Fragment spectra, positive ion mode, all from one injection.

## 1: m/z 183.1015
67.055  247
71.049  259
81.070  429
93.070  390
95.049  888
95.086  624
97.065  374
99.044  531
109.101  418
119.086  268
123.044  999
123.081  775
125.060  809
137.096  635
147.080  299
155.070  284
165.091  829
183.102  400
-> Ion formula C10H15O3+; adduct and structure open. It comes off at 0.1 min.
Annotated peaks: m/z 183.102 C10H15O3+ (precursor) | m/z 165.091 C10H13O2+ (loss of H2O) | m/z 155.070 C8H11O3+ (loss of C2H4) | m/z 147.080 C10H11O+ (loss of 2 H2O) | m/z 137.096 C9H13O+ (loss of CH2O2) | m/z 125.060 C7H9O2+ (loss of C3H6O) | m/z 123.044 C7H7O2+ (loss of C3H8O) | m/z 119.086 C9H11+ (loss of CH2O2 + H2O) | m/z 109.101 C8H13+ (loss of C2H2O3) | m/z 99.044 C5H7O2+ (loss of C5H8O) | m/z 97.065 C6H9O+ (loss of C4H6O2) | m/z 95.086 C7H11+ (loss of C3H4O3) | m/z 95.049 C6H7O+ (loss of C4H8O2) | m/z 93.070 C7H9+ (loss of C3H6O3) | m/z 81.070 C6H9+ | m/z 71.049 C4H7O+ | m/z 67.055 C5H7+

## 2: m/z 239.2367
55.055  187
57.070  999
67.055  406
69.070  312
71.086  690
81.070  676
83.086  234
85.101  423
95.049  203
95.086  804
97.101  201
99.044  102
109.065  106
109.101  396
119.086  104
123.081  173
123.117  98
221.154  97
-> Ion formula C16H31O+; adduct and structure open. It comes off at 0.1 min.
Annotated peaks: m/z 123.117 C9H15+ | m/z 109.101 C8H13+ | m/z 97.101 C7H13+ | m/z 95.086 C7H11+ | m/z 85.101 C6H13+ | m/z 83.086 C6H11+ | m/z 81.070 C6H9+ | m/z 71.086 C5H11+ | m/z 69.070 C5H9+ | m/z 67.055 C5H7+ | m/z 57.070 C4H9+ | m/z 55.055 C4H7+

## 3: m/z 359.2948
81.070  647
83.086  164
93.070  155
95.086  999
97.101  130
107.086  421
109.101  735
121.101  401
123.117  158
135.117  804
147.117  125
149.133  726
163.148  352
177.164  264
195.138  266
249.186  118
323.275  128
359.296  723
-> Ion formula C24H39O2+; adduct and structure open. It comes off at 0.1 min.
Annotated peaks: m/z 359.296 C24H39O2+ (precursor) | m/z 323.275 C24H35+ (loss of 2 H2O) | m/z 249.186 C16H25O2+ | m/z 195.138 C12H19O2+ | m/z 177.164 C13H21+ | m/z 163.148 C12H19+ | m/z 149.133 C11H17+ | m/z 147.117 C11H15+ | m/z 135.117 C10H15+ | m/z 123.117 C9H15+ | m/z 109.101 C8H13+ | m/z 107.086 C8H11+ | m/z 97.101 C7H13+ | m/z 95.086 C7H11+ | m/z 93.070 C7H9+ | m/z 83.086 C6H11+ | m/z 81.070 C6H9+

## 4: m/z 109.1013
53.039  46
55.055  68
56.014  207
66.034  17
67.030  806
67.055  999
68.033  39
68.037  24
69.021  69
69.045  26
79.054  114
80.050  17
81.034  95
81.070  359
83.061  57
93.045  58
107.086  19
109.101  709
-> Ion formula C8H13+; adduct and structure open. May be an in-source fragment. It comes off at 0.1 min.
Annotated peaks: m/z 109.101 C8H13+ (precursor) | m/z 81.070 C6H9+ (loss of C2H4) | m/z 79.054 C6H7+ (loss of C2H6) | m/z 67.055 C5H7+ (loss of C3H6) | m/z 55.055 C4H7+ (loss of C4H6) | m/z 53.039 C4H5+ (loss of C4H8)

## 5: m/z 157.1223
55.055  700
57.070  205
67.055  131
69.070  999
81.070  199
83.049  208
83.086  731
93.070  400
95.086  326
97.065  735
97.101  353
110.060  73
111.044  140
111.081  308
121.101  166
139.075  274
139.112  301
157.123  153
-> Likely formula C9H16O2 ([M+H]+, ion C9H17O2+). Likely class: Lactones. It comes off at 0.1 min.
Possible structures for C9H16O2 [M+H]+ (probability): Hept-trans-2-en-1-yl acetate, CCCCC=CCOC(C)=O (7%) | hex-2-en-1-yl propanoate, CCCC=CCOC(=O)CC (6%) | Delta-nonalactone, CCCCC1CCCC(=O)O1 (4%) | Allyl hexanoate, C=CCOC(=O)CCCCC (3%) | not listed (80%)
Annotated peaks: m/z 157.123 C9H17O2+ (precursor) | m/z 139.112 C9H15O+ (loss of H2O) | m/z 111.081 C7H11O+ (loss of C2H6O) | m/z 97.101 C7H13+ (loss of C2H4O2) | m/z 97.065 C6H9O+ (loss of C3H8O) | m/z 95.086 C7H11+ (loss of C2H6O2) | m/z 93.070 C7H9+ (loss of C2H8O2) | m/z 83.086 C6H11+ (loss of C3H6O2) | m/z 83.049 C5H7O+ (loss of C4H10O) | m/z 81.070 C6H9+ (loss of C3H8O2) | m/z 69.070 C5H9+ (loss of C4H8O2) | m/z 67.055 C5H7+ (loss of C4H10O2) | m/z 57.070 C4H9+ | m/z 55.055 C4H7+

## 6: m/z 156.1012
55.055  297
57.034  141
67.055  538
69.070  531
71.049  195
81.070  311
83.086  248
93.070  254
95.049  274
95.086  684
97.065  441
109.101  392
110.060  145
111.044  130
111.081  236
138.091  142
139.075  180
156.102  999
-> Ion formula C8H14NO2+; adduct and structure open. It comes off at 0.1 min.
Annotated peaks: m/z 156.102 C8H14NO2+ (precursor) | m/z 139.075 C8H11O2+ (loss of NH3) | m/z 138.091 C8H12NO+ (loss of H2O) | m/z 111.081 C7H11O+ (loss of CH3NO) | m/z 111.044 C6H7O2+ (loss of C2H7N) | m/z 110.060 C6H8NO+ (loss of C2H6O) | m/z 97.065 C6H9O+ (loss of C2H5NO) | m/z 95.086 C7H11+ (loss of CH3NO2) | m/z 95.049 C6H7O+ (loss of C2H7NO) | m/z 93.070 C7H9+ (loss of CH5NO2) | m/z 83.086 C6H11+ (loss of C2H3NO2) | m/z 81.070 C6H9+ (loss of C2H5NO2) | m/z 71.049 C4H7O+ (loss of C4H7NO) | m/z 69.070 C5H9+ (loss of C3H5NO2) | m/z 67.055 C5H7+ (loss of C3H7NO2) | m/z 57.034 C3H5O+ (loss of C5H9NO) | m/z 55.055 C4H7+

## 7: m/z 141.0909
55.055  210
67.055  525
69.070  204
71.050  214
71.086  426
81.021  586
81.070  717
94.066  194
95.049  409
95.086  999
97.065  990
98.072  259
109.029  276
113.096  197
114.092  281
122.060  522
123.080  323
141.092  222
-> Ion formula C8H13O2+; adduct and structure open. It comes off at 0.2 min.
Annotated peaks: m/z 141.092 C8H13O2+ (precursor) | m/z 113.096 C7H13O+ (loss of CO) | m/z 97.065 C6H9O+ (loss of C2H4O) | m/z 95.086 C7H11+ (loss of CH2O2) | m/z 95.049 C6H7O+ (loss of C2H6O) | m/z 81.070 C6H9+ (loss of C2H4O2) | m/z 71.086 C5H11+ (loss of C3H2O2) | m/z 71.050 C4H7O+ (loss of C4H6O) | m/z 69.070 C5H9+ (loss of C3H4O2) | m/z 67.055 C5H7+ (loss of C3H6O2) | m/z 55.055 C4H7+ (loss of C4H6O2)

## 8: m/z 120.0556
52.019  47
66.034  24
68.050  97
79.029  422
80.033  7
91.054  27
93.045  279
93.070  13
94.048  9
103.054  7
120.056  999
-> Ion formula C6H6N3+; adduct and structure open. It comes off at 0.2 min.
Annotated peaks: m/z 120.056 C6H6N3+ (precursor) | m/z 93.045 C5H5N2+ (loss of HCN) | m/z 79.029 C4H3N2+ (loss of C2H3N) | m/z 66.034 C4H4N+ (loss of C2H2N2) | m/z 52.019 C3H2N+ (loss of C3H4N2)

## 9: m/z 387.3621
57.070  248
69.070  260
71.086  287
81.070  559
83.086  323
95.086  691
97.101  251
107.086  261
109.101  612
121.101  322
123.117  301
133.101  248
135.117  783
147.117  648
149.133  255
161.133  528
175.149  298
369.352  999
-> Likely formula C27H46O ([M+H]+, ion C27H47O+). Likely class: Steroids and steroid derivatives. It comes off at 0.2 min.
Possible structures for C27H46O [M+H]+ (probability): Cholestan-3-One, CC(C)CCCC(C)C1CCC2C3CCC4CC(=O)CCC4(C)C3CCC12C (17%) | CC(C)CCCC(C)C1CCC2C3CCC4CC(O)CCC45CC35CCC12C (5%) | not listed (78%)
Annotated peaks: m/z 369.352 C27H45+ (loss of H2O) | m/z 175.149 C13H19+ | m/z 161.133 C12H17+ | m/z 149.133 C11H17+ | m/z 147.117 C11H15+ | m/z 135.117 C10H15+ | m/z 123.117 C9H15+ | m/z 109.101 C8H13+ | m/z 107.086 C8H11+ | m/z 97.101 C7H13+ | m/z 95.086 C7H11+ | m/z 83.086 C6H11+ | m/z 81.070 C6H9+ | m/z 71.086 C5H11+ | m/z 69.070 C5H9+ | m/z 57.070 C4H9+

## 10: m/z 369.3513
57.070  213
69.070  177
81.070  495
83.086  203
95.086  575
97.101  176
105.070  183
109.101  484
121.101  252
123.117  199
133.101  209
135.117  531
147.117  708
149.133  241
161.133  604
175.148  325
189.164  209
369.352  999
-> Ion formula C27H45+; adduct and structure open. It comes off at 0.2 min.
Annotated peaks: m/z 369.352 C27H45+ (precursor) | m/z 189.164 C14H21+ | m/z 175.148 C13H19+ | m/z 161.133 C12H17+ | m/z 149.133 C11H17+ | m/z 147.117 C11H15+ | m/z 135.117 C10H15+ | m/z 123.117 C9H15+ | m/z 109.101 C8H13+ | m/z 105.070 C8H9+ | m/z 97.101 C7H13+ | m/z 95.086 C7H11+ | m/z 83.086 C6H11+ | m/z 81.070 C6H9+ | m/z 69.070 C5H9+ | m/z 57.070 C4H9+

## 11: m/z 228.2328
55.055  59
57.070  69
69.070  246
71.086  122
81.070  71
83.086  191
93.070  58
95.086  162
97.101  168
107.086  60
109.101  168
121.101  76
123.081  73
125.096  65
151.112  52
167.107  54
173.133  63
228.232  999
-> Ion formula C14H30NO+; adduct and structure open. It comes off at 0.3 min.
Annotated peaks: m/z 228.232 C14H30NO+ (precursor) | m/z 109.101 C8H13+ | m/z 107.086 C8H11+ | m/z 97.101 C7H13+ | m/z 95.086 C7H11+ | m/z 93.070 C7H9+ | m/z 83.086 C6H11+ | m/z 81.070 C6H9+ | m/z 71.086 C5H11+ | m/z 69.070 C5H9+ | m/z 57.070 C4H9+ | m/z 55.055 C4H7+

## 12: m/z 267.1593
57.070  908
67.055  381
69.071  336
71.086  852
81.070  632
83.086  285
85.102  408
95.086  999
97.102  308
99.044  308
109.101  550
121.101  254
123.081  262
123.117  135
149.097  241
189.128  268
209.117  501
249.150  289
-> Ion formula C15H23O4+; adduct and structure open. It comes off at 0.3 min.
Annotated peaks: m/z 249.150 C15H21O3+ (loss of H2O) | m/z 209.117 C12H17O3+ (loss of C3H6O) | m/z 189.128 C13H17O+ (loss of C2H6O3) | m/z 149.097 C10H13O+ | m/z 123.117 C9H15+ | m/z 109.101 C8H13+ | m/z 99.044 C5H7O2+ | m/z 97.102 C7H13+ | m/z 95.086 C7H11+ | m/z 85.102 C6H13+ | m/z 83.086 C6H11+ | m/z 81.070 C6H9+ | m/z 71.086 C5H11+ | m/z 69.071 C5H9+ | m/z 67.055 C5H7+ | m/z 57.070 C4H9+

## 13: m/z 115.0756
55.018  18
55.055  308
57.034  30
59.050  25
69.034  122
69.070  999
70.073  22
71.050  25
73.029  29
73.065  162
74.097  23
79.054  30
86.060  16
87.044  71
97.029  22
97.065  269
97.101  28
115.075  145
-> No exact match. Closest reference: Mevalolactone, CC1(O)CCOC(=O)C1 ([M+H]+ 131.0703), shifted by -15.9949 (-O). Formula C6H10O2, [M+H]+. Reads as one oxygen fewer (a deoxy form). It comes off at 0.3 min.
Annotated peaks: m/z 115.075 C6H11O2+ (precursor) | m/z 97.065 C6H9O+ (loss of H2O) | m/z 87.044 C4H7O2+ (loss of C2H4) | m/z 79.054 C6H7+ (loss of 2 H2O) | m/z 73.065 C4H9O+ (loss of C2H2O) | m/z 71.050 C4H7O+ (loss of C2H4O) | m/z 69.070 C5H9+ (loss of CH2O2) | m/z 69.034 C4H5O+ (loss of C2H6O) | m/z 59.050 C3H7O+ (loss of C3H4O) | m/z 55.055 C4H7+ (loss of C2H4O2)

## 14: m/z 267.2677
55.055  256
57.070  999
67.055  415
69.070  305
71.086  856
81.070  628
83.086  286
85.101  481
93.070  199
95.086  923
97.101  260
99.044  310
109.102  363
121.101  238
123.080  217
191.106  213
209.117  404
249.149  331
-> Ion formula C18H35O+; adduct and structure open. It comes off at 0.3 min.
Annotated peaks: m/z 109.102 C8H13+ | m/z 97.101 C7H13+ | m/z 95.086 C7H11+ | m/z 93.070 C7H9+ | m/z 85.101 C6H13+ | m/z 83.086 C6H11+ | m/z 81.070 C6H9+ | m/z 71.086 C5H11+ | m/z 69.070 C5H9+ | m/z 67.055 C5H7+ | m/z 57.070 C4H9+ | m/z 55.055 C4H7+

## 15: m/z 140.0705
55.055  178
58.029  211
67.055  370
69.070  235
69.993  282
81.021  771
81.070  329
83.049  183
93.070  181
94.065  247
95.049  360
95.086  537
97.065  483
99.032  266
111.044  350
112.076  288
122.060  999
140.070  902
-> Ion formula C7H10NO2+; adduct and structure open. It comes off at 0.4 min.
Annotated peaks: m/z 140.070 C7H10NO2+ (precursor) | m/z 122.060 C7H8NO+ (loss of H2O) | m/z 112.076 C6H10NO+ (loss of CO) | m/z 111.044 C6H7O2+ (loss of CH3N) | m/z 97.065 C6H9O+ (loss of HNCO) | m/z 95.049 C6H7O+ (loss of CH3NO) | m/z 94.065 C6H8N+ (loss of CH2O2) | m/z 83.049 C5H7O+ (loss of C2H3NO) | m/z 81.070 C6H9+ (loss of CHNO2) | m/z 81.021 C4H3NO+• | m/z 69.993 C2NO2+ (loss of C5H10) | m/z 69.070 C5H9+ (loss of C2HNO2) | m/z 67.055 C5H7+ (loss of C2H3NO2) | m/z 58.029 C2H4NO+ (loss of C5H6O) | m/z 55.055 C4H7+ (loss of C3H3NO2)

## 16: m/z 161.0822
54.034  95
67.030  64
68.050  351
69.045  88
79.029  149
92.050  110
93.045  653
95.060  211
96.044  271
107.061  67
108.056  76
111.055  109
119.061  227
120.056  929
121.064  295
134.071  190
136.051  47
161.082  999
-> Ion formula C8H9N4+; adduct and structure open. It comes off at 0.4 min.
Annotated peaks: m/z 161.082 C8H9N4+ (precursor) | m/z 134.071 C7H8N3+ (loss of HCN) | m/z 121.064 C6H7N3+• | m/z 120.056 C6H6N3+ (loss of C2H3N) | m/z 119.061 C7H7N2+ (loss of CH2N2) | m/z 108.056 C5H6N3+ (loss of C3H3N) | m/z 107.061 C6H7N2+ (loss of C2H2N2) | m/z 95.060 C5H7N2+ (loss of C3H2N2) | m/z 93.045 C5H5N2+ (loss of C3H4N2) | m/z 92.050 C6H6N+ (loss of C2H3N3) | m/z 79.029 C4H3N2+ (loss of C4H6N2) | m/z 69.045 C3H5N2+ (loss of C5H4N2) | m/z 68.050 C4H6N+ (loss of C4H3N3) | m/z 67.030 C3H3N2+ (loss of C5H6N2) | m/z 54.034 C3H4N+

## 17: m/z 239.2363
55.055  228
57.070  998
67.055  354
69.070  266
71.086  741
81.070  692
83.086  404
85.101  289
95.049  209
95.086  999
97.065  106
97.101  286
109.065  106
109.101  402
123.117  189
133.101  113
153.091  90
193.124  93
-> Ion formula C16H31O+; adduct and structure open. It comes off at 0.4 min.
Annotated peaks: m/z 123.117 C9H15+ | m/z 109.101 C8H13+ | m/z 97.101 C7H13+ | m/z 97.065 C6H9O+ | m/z 95.086 C7H11+ | m/z 85.101 C6H13+ | m/z 83.086 C6H11+ | m/z 81.070 C6H9+ | m/z 71.086 C5H11+ | m/z 69.070 C5H9+ | m/z 67.055 C5H7+ | m/z 57.070 C4H9+ | m/z 55.055 C4H7+

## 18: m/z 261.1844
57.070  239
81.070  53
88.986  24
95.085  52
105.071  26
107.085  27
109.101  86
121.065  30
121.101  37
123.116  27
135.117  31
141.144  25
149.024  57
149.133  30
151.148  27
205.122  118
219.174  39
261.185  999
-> Ion formula C17H25O2+; adduct and structure open. It comes off at 0.5 min.
Possible structures for C17H24O2 [M+H]+ (probability): 3-(3,5-ditert-butyl-4-hydroxyphenyl)prop-1-en-1-one, CC(C)(C)c1cc(CC=C=O)cc(C(C)(C)C)c1O (12%) | not listed (88%)
Annotated peaks: m/z 261.185 C17H25O2+ (precursor) | m/z 219.174 C15H23O+ (loss of C2H2O) | m/z 205.122 C13H17O2+ (loss of C4H8) | m/z 151.148 C11H19+ | m/z 149.133 C11H17+ | m/z 135.117 C10H15+ | m/z 123.116 C9H15+ | m/z 121.065 C8H9O+ | m/z 109.101 C8H13+ | m/z 107.085 C8H11+ | m/z 105.071 C8H9+ | m/z 95.085 C7H11+ | m/z 81.070 C6H9+ | m/z 57.070 C4H9+

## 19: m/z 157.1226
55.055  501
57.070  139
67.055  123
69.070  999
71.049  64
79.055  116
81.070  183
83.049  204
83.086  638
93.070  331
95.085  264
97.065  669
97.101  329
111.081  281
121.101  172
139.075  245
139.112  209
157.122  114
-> Likely formula C9H16O2 ([M+H]+, ion C9H17O2+). It comes off at 0.5 min.
Possible structures for C9H16O2 [M+H]+ (probability): Hept-trans-2-en-1-yl acetate, CCCCC=CCOC(C)=O (7%) | hex-2-en-1-yl propanoate, CCCC=CCOC(=O)CC (6%) | Delta-nonalactone, CCCCC1CCCC(=O)O1 (4%) | Allyl hexanoate, C=CCOC(=O)CCCCC (3%) | not listed (80%)
Annotated peaks: m/z 157.122 C9H17O2+ (precursor) | m/z 139.112 C9H15O+ (loss of H2O) | m/z 111.081 C7H11O+ (loss of C2H6O) | m/z 97.101 C7H13+ (loss of C2H4O2) | m/z 97.065 C6H9O+ (loss of C3H8O) | m/z 95.085 C7H11+ (loss of C2H6O2) | m/z 93.070 C7H9+ (loss of C2H8O2) | m/z 83.086 C6H11+ (loss of C3H6O2) | m/z 83.049 C5H7O+ (loss of C4H10O) | m/z 81.070 C6H9+ (loss of C3H8O2) | m/z 79.055 C6H7+ (loss of C3H10O2) | m/z 71.049 C4H7O+ (loss of C5H10O) | m/z 69.070 C5H9+ (loss of C4H8O2) | m/z 67.055 C5H7+ (loss of C4H10O2) | m/z 57.070 C4H9+ | m/z 55.055 C4H7+

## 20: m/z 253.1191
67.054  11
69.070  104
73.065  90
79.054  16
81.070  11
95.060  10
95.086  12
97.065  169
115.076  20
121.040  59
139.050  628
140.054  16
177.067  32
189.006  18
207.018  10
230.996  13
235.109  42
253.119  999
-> Likely formula C12H16N2O4 ([M+H]+, ion C12H17N2O4+). It comes off at 0.6 min.
Annotated peaks: m/z 253.119 C12H17N2O4+ (precursor) | m/z 177.067 C9H9N2O2+ (loss of C3H8O2) | m/z 139.050 C6H7N2O2+ | m/z 121.040 C6H5N2O+ | m/z 97.065 C6H9O+ | m/z 73.065 C4H9O+ | m/z 69.070 C5H9+

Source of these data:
Organism or sample type: Homo sapiens
Mass spectrometer: Q Exactive
Preparation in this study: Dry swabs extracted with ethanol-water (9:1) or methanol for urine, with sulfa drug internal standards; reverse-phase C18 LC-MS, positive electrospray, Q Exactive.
Method: C18 positive ESI, Q Exactive
Material: anal region
Clinical group: healthy
Extract: ethanol-water (9:1)
Dataset: Amerindians UrbanizationGradient
MassIVE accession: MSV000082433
